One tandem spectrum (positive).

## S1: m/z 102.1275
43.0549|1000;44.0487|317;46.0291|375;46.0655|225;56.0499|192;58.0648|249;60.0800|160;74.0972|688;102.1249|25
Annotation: Ion formula C6H16N+; adduct and structure open. Likely class: Organonitrogen compounds. Confidence 1.00. It comes off at 35.7 min.
Assigned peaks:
43.0549 = C3H7+ loss of C3H9N
44.0487 = C2H6N+ loss of C4H10
46.0655 = C2H8N+ loss of C4H8
58.0648 = C3H8N+ loss of C3H8
60.0800 = C3H10N+ loss of C3H6
74.0972 = C4H12N+ loss of C2H4

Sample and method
Source: Homo sapiens
Instrument: 6545 Q-TOF LC/MS
Dose: 10 uL injection
Title: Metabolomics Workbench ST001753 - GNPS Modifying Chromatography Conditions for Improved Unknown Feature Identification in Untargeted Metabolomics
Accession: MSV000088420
